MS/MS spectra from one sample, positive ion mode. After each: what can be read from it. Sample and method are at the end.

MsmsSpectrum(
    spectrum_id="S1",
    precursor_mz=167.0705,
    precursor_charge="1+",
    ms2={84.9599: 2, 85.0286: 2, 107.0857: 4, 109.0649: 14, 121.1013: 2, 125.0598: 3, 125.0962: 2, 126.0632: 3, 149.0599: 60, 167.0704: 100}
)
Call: Likely formula C9H10O3 ([M+H]+, ion C9H11O3+). Confidence 0.75. Retention time: 3.9 min.
Fragment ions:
109.0649 = C7H9O+
125.0598 = C7H9O2+
149.0599 = C9H9O2+
167.0704 = precursor

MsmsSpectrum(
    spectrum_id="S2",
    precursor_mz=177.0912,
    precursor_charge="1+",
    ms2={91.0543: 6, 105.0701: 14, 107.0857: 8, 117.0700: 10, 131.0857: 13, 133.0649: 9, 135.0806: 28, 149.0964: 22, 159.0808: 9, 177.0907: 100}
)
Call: The ion is C11H13O2+. Confidence 1.00. Retention time: 4.5 min.
Fragment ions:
91.0543 = C7H7+
105.0701 = C8H9+
107.0857 = C8H11+
117.0700 = C9H9+
131.0857 = C10H11+
133.0649 = C9H9O+
135.0806 = C9H11O+
149.0964 = C10H13O+
159.0808 = C11H11O+
177.0907 = precursor

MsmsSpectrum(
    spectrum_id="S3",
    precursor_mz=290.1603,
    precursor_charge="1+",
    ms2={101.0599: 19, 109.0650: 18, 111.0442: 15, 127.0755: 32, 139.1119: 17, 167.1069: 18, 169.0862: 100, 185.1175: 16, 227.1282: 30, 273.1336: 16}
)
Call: The ion is C13H24NO6+. Confidence 0.99. Retention time: 4.0 min.
Fragment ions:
101.0599 = C5H9O2+
109.0650 = C7H9O+
111.0442 = C6H7O2+
127.0755 = C7H11O2+
139.1119 = C9H15O+
167.1069 = C10H15O2+
169.0862 = C9H13O3+
185.1175 = C10H17O3+
227.1282 = C12H19O4+
273.1336 = C13H21O6+

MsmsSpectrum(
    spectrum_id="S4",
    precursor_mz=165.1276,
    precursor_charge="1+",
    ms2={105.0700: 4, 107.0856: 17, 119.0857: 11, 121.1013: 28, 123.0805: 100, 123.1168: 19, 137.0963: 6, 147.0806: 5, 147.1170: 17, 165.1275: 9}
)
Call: The ion is C11H17O+. Confidence 1.00. Retention time: 4.8 min.
Fragment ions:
105.0700 = C8H9+
107.0856 = C8H11+
119.0857 = C9H11+
123.1168 = C9H15+
137.0963 = C9H13O+
147.1170 = C11H15+
165.1275 = precursor

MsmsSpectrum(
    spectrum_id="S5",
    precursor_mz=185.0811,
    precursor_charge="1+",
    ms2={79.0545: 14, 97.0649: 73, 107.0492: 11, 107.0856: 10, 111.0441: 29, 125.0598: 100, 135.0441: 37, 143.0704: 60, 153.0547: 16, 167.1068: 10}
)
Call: The ion is C9H13O4+. Confidence 1.00. Retention time: 4.6 min.
Fragment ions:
79.0545 = C6H7+
97.0649 = C6H9O+
107.0492 = C7H7O+
107.0856 = C8H11+
111.0441 = C6H7O2+
125.0598 = C7H9O2+
135.0441 = C8H7O2+
143.0704 = C7H11O3+
153.0547 = C8H9O3+

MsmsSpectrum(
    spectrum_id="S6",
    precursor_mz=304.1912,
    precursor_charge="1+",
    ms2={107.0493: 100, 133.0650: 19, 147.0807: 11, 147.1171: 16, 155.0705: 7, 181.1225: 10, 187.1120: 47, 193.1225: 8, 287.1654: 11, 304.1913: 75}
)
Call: The ion is C18H26NO3+. Confidence 0.99. Retention time: 4.9 min.
Fragment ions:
107.0493 = C7H7O+
133.0650 = C9H9O+
147.0807 = C10H11O+
147.1171 = C11H15+
155.0705 = C8H11O3+
181.1225 = C11H17O2+
187.1120 = C13H15O+
193.1225 = C12H17O2+
287.1654 = C18H23O3+
304.1913 = precursor

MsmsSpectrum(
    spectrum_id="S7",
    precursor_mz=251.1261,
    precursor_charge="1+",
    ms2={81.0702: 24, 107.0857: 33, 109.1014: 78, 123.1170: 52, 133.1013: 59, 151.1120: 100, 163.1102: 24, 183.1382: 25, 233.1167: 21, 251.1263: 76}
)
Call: The ion is C12H20NaO4+. This ion alone may not settle the call. Confidence 0.91. Retention time: 5.3 min.
Fragment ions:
81.0702 = C6H9+
107.0857 = C8H11+
109.1014 = C8H13+
123.1170 = C9H15+
133.1013 = C10H13+
151.1120 = C10H15O+
163.1102 = C9H16NaO+
183.1382 = C11H19O2+
251.1263 = precursor

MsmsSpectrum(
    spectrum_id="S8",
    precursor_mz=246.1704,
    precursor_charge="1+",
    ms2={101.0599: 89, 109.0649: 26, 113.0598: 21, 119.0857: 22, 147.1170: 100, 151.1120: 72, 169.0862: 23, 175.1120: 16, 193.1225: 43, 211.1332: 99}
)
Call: The ion is C12H24NO4+. Confidence 1.00. Retention time: 4.6 min.
Fragment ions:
101.0599 = C5H9O2+
109.0649 = C7H9O+
113.0598 = C6H9O2+
119.0857 = C9H11+
147.1170 = C11H15+
151.1120 = C10H15O+
169.0862 = C9H13O3+
175.1120 = C12H15O+
193.1225 = C12H17O2+
211.1332 = C12H19O3+

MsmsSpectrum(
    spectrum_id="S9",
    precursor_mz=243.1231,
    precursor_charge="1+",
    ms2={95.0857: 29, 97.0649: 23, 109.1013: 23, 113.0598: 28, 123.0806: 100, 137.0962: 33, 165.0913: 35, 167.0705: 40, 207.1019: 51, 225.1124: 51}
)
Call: Likely formula C12H18O5 ([M+H]+, ion C12H19O5+). Confidence 0.75. Retention time: 4.9 min.
Fragment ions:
95.0857 = C7H11+
97.0649 = C6H9O+
109.1013 = C8H13+
113.0598 = C6H9O2+
137.0962 = C9H13O+
165.0913 = C10H13O2+
167.0705 = C9H11O3+
207.1019 = C12H15O3+
225.1124 = C12H17O4+

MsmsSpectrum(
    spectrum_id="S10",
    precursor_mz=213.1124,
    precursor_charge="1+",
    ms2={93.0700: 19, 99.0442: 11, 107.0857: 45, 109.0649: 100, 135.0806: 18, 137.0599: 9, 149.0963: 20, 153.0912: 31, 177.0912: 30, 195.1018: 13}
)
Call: The ion is C11H17O4+. Confidence 1.00. Retention time: 3.8 min.
Fragment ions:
93.0700 = C7H9+
99.0442 = C5H7O2+
107.0857 = C8H11+
109.0649 = C7H9O+
135.0806 = C9H11O+
137.0599 = C8H9O2+
149.0963 = C10H13O+
153.0912 = C9H13O2+
177.0912 = C11H13O2+
195.1018 = C11H15O3+

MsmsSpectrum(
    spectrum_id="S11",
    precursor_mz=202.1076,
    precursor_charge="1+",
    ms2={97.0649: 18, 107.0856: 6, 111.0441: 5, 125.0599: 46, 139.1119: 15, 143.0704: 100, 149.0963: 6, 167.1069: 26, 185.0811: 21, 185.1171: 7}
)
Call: The ion is C9H16NO4+. Confidence 1.00. Retention time: 4.7 min.
Fragment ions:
97.0649 = C6H9O+
107.0856 = C8H11+
111.0441 = C6H7O2+
125.0599 = C7H9O2+
143.0704 = C7H11O3+
185.0811 = C9H13O4+

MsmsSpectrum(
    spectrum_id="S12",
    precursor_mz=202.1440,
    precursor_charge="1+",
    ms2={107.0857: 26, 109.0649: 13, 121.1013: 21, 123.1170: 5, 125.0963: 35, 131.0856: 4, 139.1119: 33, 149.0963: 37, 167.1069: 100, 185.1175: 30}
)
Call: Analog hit: gamma-Octanolactone | CCCCC1CCC(=O)O1 | [M+NH4]+ | delta +42.0106 | +C2H2O. (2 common, 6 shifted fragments) Ion C10H20NO3+, neutral C10H16O3. Treat the relationship as a lead only. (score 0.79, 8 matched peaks). Retention time: 4.9 min.
Fragment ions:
107.0857 = C8H11+
109.0649 = C7H9O+
125.0963 = C8H13O+
139.1119 = C9H15O+
149.0963 = C10H13O+
167.1069 = C10H15O2+
185.1175 = C10H17O3+

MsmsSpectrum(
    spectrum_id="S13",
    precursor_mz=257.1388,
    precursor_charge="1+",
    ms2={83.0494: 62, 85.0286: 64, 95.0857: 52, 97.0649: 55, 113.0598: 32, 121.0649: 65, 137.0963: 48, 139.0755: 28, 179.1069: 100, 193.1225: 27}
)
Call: The ion is C13H21O5+. Confidence 0.99. Retention time: 5.1 min.
Fragment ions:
83.0494 = C5H7O+
85.0286 = C4H5O2+
95.0857 = C7H11+
97.0649 = C6H9O+
113.0598 = C6H9O2+
121.0649 = C8H9O+
137.0963 = C9H13O+
139.0755 = C8H11O2+
179.1069 = C11H15O2+
193.1225 = C12H17O2+

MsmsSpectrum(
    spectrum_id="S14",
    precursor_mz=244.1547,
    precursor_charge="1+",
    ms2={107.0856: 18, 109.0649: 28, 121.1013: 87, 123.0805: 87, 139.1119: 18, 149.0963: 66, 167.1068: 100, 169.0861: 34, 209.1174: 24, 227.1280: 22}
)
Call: The ion is C12H22NO4+. Confidence 1.00. Retention time: 5.0 min.
Fragment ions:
107.0856 = C8H11+
109.0649 = C7H9O+
139.1119 = C9H15O+
149.0963 = C10H13O+
167.1068 = C10H15O2+
169.0861 = C9H13O3+
209.1174 = C12H17O3+
227.1280 = C12H19O4+

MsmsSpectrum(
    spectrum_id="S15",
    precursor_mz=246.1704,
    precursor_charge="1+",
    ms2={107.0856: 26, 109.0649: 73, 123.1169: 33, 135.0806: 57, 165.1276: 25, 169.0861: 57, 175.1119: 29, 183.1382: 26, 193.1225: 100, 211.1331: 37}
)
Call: The ion is C12H24NO4+. Confidence 1.00. Retention time: 5.3 min.
Fragment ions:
107.0856 = C8H11+
109.0649 = C7H9O+
123.1169 = C9H15+
135.0806 = C9H11O+
165.1276 = C11H17O+
169.0861 = C9H13O3+
175.1119 = C12H15O+
183.1382 = C11H19O2+
193.1225 = C12H17O2+
211.1331 = C12H19O3+

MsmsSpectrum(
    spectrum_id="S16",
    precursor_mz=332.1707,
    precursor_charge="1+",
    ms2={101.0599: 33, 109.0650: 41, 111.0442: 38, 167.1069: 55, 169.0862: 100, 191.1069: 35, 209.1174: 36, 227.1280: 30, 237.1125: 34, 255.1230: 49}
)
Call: Likely formula C15H22O7 ([M+NH4]+, ion C15H26NO7+). Confidence 0.92. Retention time: 5.5 min.
Fragment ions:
101.0599 = C5H9O2+
109.0650 = C7H9O+
111.0442 = C6H7O2+
167.1069 = C10H15O2+
169.0862 = C9H13O3+
191.1069 = C12H15O2+
209.1174 = C12H17O3+
227.1280 = C12H19O4+
237.1125 = C13H17O4+
255.1230 = C13H19O5+

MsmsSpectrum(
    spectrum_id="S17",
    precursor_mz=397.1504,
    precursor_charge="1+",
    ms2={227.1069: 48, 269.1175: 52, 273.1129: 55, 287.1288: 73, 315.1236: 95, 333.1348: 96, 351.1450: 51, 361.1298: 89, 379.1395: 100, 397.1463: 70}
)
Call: Unassigned. Retention time: 4.3 min.

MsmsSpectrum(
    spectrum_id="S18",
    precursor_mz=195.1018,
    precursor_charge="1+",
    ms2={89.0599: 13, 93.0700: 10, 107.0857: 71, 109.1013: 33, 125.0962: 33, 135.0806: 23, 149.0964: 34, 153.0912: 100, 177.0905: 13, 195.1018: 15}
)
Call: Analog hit: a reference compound | CC1(C)C2CCC1(C(=O)O)C(=O)C2 | [M+H-H2O]+ | delta +30.0106 | +CH2O. 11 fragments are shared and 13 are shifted. Ion formula C11H15O3+. The link is tentative. Retention time: 3.7 min.
Fragment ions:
93.0700 = C7H9+
107.0857 = C8H11+
109.1013 = C8H13+
125.0962 = C8H13O+
135.0806 = C9H11O+
149.0964 = C10H13O+
153.0912 = C9H13O2+
177.0905 = C11H13O2+
195.1018 = precursor

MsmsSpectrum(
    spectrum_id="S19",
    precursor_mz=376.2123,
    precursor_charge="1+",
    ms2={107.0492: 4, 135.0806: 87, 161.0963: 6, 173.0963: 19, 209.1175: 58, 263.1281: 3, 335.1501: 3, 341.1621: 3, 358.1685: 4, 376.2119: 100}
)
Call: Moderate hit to Bisphenol A (2,3-dihydroxypropyl) glycidyl ether, CC(C)(c1ccc(OCC(O)CO)cc1)c1ccc(OCC2CO2)cc1; C21H26O5 as [M+NH4]+. The formula is firmer than the structure. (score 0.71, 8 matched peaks). Retention time: 5.6 min.
Fragment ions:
107.0492 = C7H7O+
135.0806 = C9H11O+
161.0963 = C11H13O+
173.0963 = C12H13O+
209.1175 = C12H17O3+
376.2119 = precursor

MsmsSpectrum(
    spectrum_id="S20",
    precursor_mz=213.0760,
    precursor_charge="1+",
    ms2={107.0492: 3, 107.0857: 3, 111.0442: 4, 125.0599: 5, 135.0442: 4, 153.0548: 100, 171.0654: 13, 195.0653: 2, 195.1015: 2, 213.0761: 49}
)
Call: Likely formula C10H12O5 ([M+H]+, ion C10H13O5+). Confidence 0.96. Retention time: 3.5 min.
Candidates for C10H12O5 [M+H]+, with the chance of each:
Asperlin, CC(=O)OC1C=CC(=O)OC1C1OC1C, p=0.36
(5-oxo-4,10-dioxatricyclo[5.2.1.02,6]decan-8-yl) acetate, CC(=O)OC1CC2OC1C1C(=O)OCC21, p=0.04
CC(=O)OC1CC2OC(=O)CC2C1C=O, p=0.03
other, p=0.57
Fragment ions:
111.0442 = C6H7O2+
125.0599 = C7H9O2+
135.0442 = C8H7O2+
153.0548 = C8H9O3+
171.0654 = C8H11O4+
213.0761 = precursor

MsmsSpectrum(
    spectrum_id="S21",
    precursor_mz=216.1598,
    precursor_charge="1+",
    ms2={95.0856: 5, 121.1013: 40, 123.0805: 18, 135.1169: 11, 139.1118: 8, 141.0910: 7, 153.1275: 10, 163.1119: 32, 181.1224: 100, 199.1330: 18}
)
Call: Likely formula C11H18O3 ([M+NH4]+, ion C11H22NO3+). Confidence 0.98. Retention time: 5.6 min.
Candidates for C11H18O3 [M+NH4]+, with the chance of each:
5-(6-oxoheptyl)oxolan-2-one, CC(=O)CCCCCC1CCC(=O)O1, p=0.30
undecane-2,5,10-trione, CC(=O)CCCCC(=O)CCC(C)=O, p=0.12
CC(=O)CCCCC1OC(=O)CC1C (in silico), p=0.04
other, p=0.54
Fragment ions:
95.0856 = C7H11+
135.1169 = C10H15+
139.1118 = C9H15O+
141.0910 = C8H13O2+
153.1275 = C10H17O+
163.1119 = C11H15O+
181.1224 = C11H17O2+
199.1330 = C11H19O3+

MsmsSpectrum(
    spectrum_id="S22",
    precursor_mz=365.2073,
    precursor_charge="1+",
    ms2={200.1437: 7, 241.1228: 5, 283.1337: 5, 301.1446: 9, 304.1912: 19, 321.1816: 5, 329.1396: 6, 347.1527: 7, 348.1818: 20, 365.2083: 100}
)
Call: The ion is best explained as C19H29N2O5+. Retention time: 4.9 min.
Fragment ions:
200.1437 = C14H18N+
241.1228 = C16H17O2+
283.1337 = C18H19O3+
301.1446 = C18H21O4+
304.1912 = C18H26NO3+
321.1816 = C17H25N2O4+
348.1818 = C19H26NO5+
365.2083 = precursor

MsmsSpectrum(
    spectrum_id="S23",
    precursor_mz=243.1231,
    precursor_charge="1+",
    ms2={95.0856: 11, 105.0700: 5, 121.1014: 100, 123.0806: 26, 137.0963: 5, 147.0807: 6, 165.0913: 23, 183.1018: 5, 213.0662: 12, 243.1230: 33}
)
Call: Likely formula C12H18O5 ([M+H]+, ion C12H19O5+). Confidence 0.75. Retention time: 4.3 min.
Fragment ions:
95.0856 = C7H11+
105.0700 = C8H9+
137.0963 = C9H13O+
147.0807 = C10H11O+
165.0913 = C10H13O2+
183.1018 = C10H15O3+
243.1230 = precursor

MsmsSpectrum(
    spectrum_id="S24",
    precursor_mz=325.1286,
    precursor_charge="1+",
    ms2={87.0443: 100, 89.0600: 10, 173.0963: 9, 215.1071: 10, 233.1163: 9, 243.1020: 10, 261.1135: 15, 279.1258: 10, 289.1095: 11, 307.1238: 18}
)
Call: Likely formula C16H20O7 ([M+H]+, ion C16H21O7+). Confidence 0.97. Retention time: 4.0 min.
Fragment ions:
87.0443 = C4H7O2+
89.0600 = C4H9O2+
173.0963 = C12H13O+
215.1071 = C14H15O2+
243.1020 = C15H15O3+
261.1135 = C15H17O4+

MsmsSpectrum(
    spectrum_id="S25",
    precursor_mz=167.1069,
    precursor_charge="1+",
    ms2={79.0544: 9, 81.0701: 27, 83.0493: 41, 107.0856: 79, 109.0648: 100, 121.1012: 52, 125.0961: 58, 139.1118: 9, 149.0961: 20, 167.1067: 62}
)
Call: The ion is C10H15O2+. May be an in-source fragment. Confidence 1.00. Retention time: 4.8 min.
Fragment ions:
79.0544 = C6H7+
81.0701 = C6H9+
83.0493 = C5H7O+
107.0856 = C8H11+
109.0648 = C7H9O+
125.0961 = C8H13O+
139.1118 = C9H15O+
149.0961 = C10H13O+
167.1067 = precursor

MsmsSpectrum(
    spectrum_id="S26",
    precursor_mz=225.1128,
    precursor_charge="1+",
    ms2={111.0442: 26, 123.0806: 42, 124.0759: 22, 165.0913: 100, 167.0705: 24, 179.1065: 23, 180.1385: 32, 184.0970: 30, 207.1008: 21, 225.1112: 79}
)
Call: The ion is C12H17O4+. Confidence 1.00. Retention time: 4.0 min.
Fragment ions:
111.0442 = C6H7O2+
165.0913 = C10H13O2+
167.0705 = C9H11O3+
179.1065 = C11H15O2+
225.1112 = precursor

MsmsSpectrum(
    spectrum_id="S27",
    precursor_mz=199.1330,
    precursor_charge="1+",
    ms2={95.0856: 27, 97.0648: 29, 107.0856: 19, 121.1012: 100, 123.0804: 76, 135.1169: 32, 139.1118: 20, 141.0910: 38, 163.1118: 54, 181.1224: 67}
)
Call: The ion is C11H19O3+. Confidence 1.00. Co-elutes with S21, which gives this ion as a fragment: possibly formed in the source. Retention time: 5.6 min.
Fragment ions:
95.0856 = C7H11+
97.0648 = C6H9O+
107.0856 = C8H11+
135.1169 = C10H15+
139.1118 = C9H15O+
141.0910 = C8H13O2+
163.1118 = C11H15O+
181.1224 = C11H17O2+

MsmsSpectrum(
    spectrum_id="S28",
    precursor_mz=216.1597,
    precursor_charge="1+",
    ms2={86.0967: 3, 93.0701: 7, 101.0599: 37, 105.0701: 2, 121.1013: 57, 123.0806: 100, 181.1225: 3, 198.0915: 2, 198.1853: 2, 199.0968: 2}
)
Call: Likely formula C11H18O3 ([M+NH4]+, ion C11H22NO3+). Confidence 0.97. Retention time: 4.2 min.
Candidates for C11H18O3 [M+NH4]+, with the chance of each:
undecane-2,5,10-trione, CC(=O)CCCCC(=O)CCC(C)=O, p=0.05
undecane-2,6,10-trione, CC(=O)CCCC(=O)CCCC(C)=O, p=0.05
5-acetylnonane-2,8-dione, CC(=O)CCC(CCC(C)=O)C(C)=O, p=0.04
other, p=0.86
Fragment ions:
93.0701 = C7H9+
101.0599 = C5H9O2+

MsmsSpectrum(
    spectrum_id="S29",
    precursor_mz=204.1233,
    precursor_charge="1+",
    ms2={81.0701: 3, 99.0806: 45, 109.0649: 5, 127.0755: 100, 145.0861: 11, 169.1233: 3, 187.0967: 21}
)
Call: The ion is C9H18NO4+. Confidence 1.00. Retention time: 4.8 min.
Fragment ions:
99.0806 = C6H11O+
109.0649 = C7H9O+
127.0755 = C7H11O2+
145.0861 = C7H13O3+
187.0967 = C9H15O4+

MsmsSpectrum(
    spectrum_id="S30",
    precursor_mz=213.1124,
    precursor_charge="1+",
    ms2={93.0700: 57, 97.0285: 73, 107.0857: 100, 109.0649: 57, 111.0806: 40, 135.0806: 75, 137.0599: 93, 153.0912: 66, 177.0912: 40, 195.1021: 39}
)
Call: The ion is C11H17O4+. Confidence 1.00. Retention time: 4.4 min.
Fragment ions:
93.0700 = C7H9+
97.0285 = C5H5O2+
107.0857 = C8H11+
109.0649 = C7H9O+
111.0806 = C7H11O+
135.0806 = C9H11O+
137.0599 = C8H9O2+
153.0912 = C9H13O2+
177.0912 = C11H13O2+
195.1021 = C11H15O3+

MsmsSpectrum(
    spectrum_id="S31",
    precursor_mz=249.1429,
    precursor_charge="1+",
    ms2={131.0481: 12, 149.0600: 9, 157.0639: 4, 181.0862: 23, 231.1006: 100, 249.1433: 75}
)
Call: No confident match or formula. Retention time: 3.6 min.

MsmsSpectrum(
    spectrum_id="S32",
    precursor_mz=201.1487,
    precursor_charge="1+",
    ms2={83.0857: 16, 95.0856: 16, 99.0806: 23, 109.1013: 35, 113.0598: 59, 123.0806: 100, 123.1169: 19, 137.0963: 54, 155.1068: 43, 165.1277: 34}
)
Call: Likely formula C11H20O3 ([M+H]+, ion C11H21O3+). Confidence 0.94. Retention time: 4.8 min.
Fragment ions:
83.0857 = C6H11+
95.0856 = C7H11+
99.0806 = C6H11O+
109.1013 = C8H13+
113.0598 = C6H9O2+
123.1169 = C9H15+
137.0963 = C9H13O+
155.1068 = C9H15O2+
165.1277 = C11H17O+

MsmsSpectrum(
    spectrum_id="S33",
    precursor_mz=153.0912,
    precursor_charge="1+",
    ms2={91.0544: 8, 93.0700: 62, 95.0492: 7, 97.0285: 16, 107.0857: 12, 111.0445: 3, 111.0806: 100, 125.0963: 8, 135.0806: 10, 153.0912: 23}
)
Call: The ion is C9H13O2+. Confidence 1.00. Retention time: 4.4 min.
Fragment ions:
91.0544 = C7H7+
93.0700 = C7H9+
95.0492 = C6H7O+
97.0285 = C5H5O2+
107.0857 = C8H11+
111.0806 = C7H11O+
125.0963 = C8H13O+
135.0806 = C9H11O+
153.0912 = precursor

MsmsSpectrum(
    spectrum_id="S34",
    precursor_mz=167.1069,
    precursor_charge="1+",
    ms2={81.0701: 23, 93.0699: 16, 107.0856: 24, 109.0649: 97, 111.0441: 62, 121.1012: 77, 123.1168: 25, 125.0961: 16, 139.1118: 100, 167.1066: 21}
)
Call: The ion is C10H15O2+. Confidence 1.00. Retention time: 4.2 min.
Fragment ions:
81.0701 = C6H9+
93.0699 = C7H9+
107.0856 = C8H11+
109.0649 = C7H9O+
111.0441 = C6H7O2+
123.1168 = C9H15+
125.0961 = C8H13O+
139.1118 = C9H15O+
167.1066 = precursor

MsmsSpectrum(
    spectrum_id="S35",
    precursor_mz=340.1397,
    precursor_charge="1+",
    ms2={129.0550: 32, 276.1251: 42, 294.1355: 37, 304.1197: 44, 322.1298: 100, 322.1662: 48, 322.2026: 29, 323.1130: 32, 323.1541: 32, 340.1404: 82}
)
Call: The ion is C16H22NO7+. Confidence 1.00. Retention time: 3.8 min.
Fragment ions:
129.0550 = C6H9O3+
322.1298 = C16H20NO6+
323.1130 = C16H19O7+
340.1404 = precursor

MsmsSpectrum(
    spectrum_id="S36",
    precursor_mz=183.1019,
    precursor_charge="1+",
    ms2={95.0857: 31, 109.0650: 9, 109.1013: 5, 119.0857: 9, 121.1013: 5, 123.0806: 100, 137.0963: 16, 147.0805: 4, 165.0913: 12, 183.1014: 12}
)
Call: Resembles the [M+H]+ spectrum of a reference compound (COc1ccc(OC)c(CCN)c1, m/z 182.1176); the precursor differs by +O -HN. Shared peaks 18, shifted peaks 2. That gives C10H14O3 ([M+H]+). The formula is firmer than the structure. Retention time: 3.5 min.
Fragment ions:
95.0857 = C7H11+
109.0650 = C7H9O+
109.1013 = C8H13+
119.0857 = C9H11+
137.0963 = C9H13O+
147.0805 = C10H11O+
165.0913 = C10H13O2+
183.1014 = precursor

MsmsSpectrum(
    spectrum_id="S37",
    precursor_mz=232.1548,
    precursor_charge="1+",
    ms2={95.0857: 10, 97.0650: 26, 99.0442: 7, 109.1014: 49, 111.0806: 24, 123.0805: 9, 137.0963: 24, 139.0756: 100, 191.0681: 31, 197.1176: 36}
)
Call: Likely formula C11H18O4 ([M+NH4]+, ion C11H22NO4+). Confidence 0.97. Retention time: 3.5 min.
Fragment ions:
95.0857 = C7H11+
97.0650 = C6H9O+
99.0442 = C5H7O2+
109.1014 = C8H13+
111.0806 = C7H11O+
137.0963 = C9H13O+
139.0756 = C8H11O2+
197.1176 = C11H17O3+

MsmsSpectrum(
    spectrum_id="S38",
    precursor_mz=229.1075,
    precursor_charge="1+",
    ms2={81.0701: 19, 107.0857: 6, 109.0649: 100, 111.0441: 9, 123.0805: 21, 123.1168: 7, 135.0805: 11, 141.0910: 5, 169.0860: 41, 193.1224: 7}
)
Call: Likely formula C11H16O5 ([M+H]+, ion C11H17O5+). Confidence 0.93. Retention time: 5.3 min.
Fragment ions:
81.0701 = C6H9+
107.0857 = C8H11+
109.0649 = C7H9O+
111.0441 = C6H7O2+
123.1168 = C9H15+
135.0805 = C9H11O+
141.0910 = C8H13O2+
169.0860 = C9H13O3+

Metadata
Source given for the study: environmental samples
Instrument: Q Exactive
Sample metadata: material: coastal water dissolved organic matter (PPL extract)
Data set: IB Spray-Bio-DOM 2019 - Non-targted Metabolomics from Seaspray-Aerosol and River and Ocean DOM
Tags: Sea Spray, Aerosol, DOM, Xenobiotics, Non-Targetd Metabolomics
